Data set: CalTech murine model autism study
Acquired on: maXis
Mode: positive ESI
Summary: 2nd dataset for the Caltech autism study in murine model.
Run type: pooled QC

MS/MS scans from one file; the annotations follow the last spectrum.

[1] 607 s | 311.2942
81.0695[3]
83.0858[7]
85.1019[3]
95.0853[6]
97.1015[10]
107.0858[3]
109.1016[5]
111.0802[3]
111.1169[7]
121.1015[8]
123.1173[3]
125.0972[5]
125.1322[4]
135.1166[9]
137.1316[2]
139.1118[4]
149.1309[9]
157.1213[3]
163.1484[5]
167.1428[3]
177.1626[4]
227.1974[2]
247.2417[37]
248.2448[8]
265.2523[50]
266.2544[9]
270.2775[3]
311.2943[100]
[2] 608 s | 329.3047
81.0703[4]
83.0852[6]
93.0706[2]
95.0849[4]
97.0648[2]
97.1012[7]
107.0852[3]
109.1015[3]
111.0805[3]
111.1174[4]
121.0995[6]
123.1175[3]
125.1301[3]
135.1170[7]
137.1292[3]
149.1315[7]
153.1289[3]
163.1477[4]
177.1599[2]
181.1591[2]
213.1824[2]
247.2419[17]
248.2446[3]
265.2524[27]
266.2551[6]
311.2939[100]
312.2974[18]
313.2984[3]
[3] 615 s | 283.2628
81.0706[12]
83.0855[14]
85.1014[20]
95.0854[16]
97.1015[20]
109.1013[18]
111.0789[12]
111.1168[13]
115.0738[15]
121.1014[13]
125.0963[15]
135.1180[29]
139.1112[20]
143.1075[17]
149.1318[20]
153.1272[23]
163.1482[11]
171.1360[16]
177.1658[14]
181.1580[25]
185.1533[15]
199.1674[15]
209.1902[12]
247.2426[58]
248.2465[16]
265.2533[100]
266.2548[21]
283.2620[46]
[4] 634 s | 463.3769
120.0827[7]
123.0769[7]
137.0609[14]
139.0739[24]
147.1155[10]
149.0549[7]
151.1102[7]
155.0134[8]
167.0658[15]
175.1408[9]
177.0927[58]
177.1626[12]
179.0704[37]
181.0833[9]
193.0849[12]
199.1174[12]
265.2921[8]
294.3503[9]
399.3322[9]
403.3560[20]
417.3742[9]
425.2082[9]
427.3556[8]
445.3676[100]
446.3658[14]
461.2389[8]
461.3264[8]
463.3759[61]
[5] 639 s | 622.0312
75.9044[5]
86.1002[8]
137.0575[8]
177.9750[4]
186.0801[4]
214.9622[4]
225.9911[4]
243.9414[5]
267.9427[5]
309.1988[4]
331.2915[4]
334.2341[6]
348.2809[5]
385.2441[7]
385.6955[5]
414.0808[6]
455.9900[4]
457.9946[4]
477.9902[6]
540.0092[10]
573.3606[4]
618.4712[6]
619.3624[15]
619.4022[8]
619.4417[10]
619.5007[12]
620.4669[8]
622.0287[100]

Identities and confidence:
1 (311.2942): The ion is C20H39O2+. Likely class: Fatty Acyls. May be an in-source fragment of 2.
Annotated peaks: 311.2943 C20H39O2+ precursor; 265.2523 C18H33O+; 247.2417 C18H31+; 167.1428 C11H19O+; 163.1484 C12H19+; 157.1213 C9H17O2+; 139.1118 C9H15O+; 137.1316 C10H17+; 135.1166 C10H15+; 125.1322 C9H17+; 123.1173 C9H15+; 121.1015 C9H13+; 111.1169 C8H15+; 111.0802 C7H11O+; 109.1016 C8H13+; 107.0858 C8H11+; 97.1015 C7H13+; 95.0853 C7H11+; 85.1019 C6H13+; 83.0858 C6H11+; 81.0695 C6H9+
2 (329.3047): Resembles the [M+H]+ spectrum of Methyl 12-hydroxyoctadecanoate (CCCCCCC(O)CCCCCCCCCCC(=O)OC, m/z 315.2894); the precursor differs by +CH2. Likely C20H40O3, observed as [M+H]+. Probably one more CH2 (methylated form or homolog); the site is not known. The scaffold is a hypothesis.
Annotated peaks: 311.2939 C20H39O2+; 265.2524 C18H33O+; 247.2419 C18H31+; 163.1477 C12H19+; 149.1315 C11H17+; 135.1170 C10H15+; 123.1175 C9H15+; 111.1174 C8H15+; 111.0805 C7H11O+; 109.1015 C8H13+; 107.0852 C8H11+; 97.1012 C7H13+; 97.0648 C6H9O+; 95.0849 C7H11+; 83.0852 C6H11+; 81.0703 C6H9+
3 (283.2628): The ion is C18H35O2+.
Annotated peaks: 283.2620 C18H35O2+ precursor; 265.2533 C18H33O+; 247.2426 C18H31+; 209.1902 C14H25O+; 185.1533 C11H21O2+; 181.1580 C12H21O+; 153.1272 C10H17O+; 149.1318 C11H17+; 139.1112 C9H15O+; 125.0963 C8H13O+; 121.1014 C9H13+; 111.1168 C8H15+; 109.1013 C8H13+; 97.1015 C7H13+; 95.0854 C7H11+; 85.1014 C6H13+; 83.0855 C6H11+; 81.0706 C6H9+
4 (463.3769): The ion is C29H51O4+. Confidence 0.96.
Ranked candidates for C29H50O4 [M+H]+: Alpha-Tocospiro A, CC(=O)C1(O)C(C)=C(C)C(=O)C12CCC(C)(CCCC(C)CCCC(C)CCCC(C)C)O2 (0.15); CC(=O)C12OC(C)(CCCC(C)CCCC(C)CCCC(C)C)CCC1(O)C(=O)C(C)=C2C (0.04); other (0.81)
Annotated peaks: 463.3759 C29H51O4+ precursor; 445.3676 C29H49O3+; 427.3556 C29H47O2+; 417.3742 C28H49O2+; 403.3560 C27H47O2+; 193.0849 C11H13O3+; 179.0704 C10H11O3+; 177.1626 C13H21+
5 (622.0312): Unassigned.
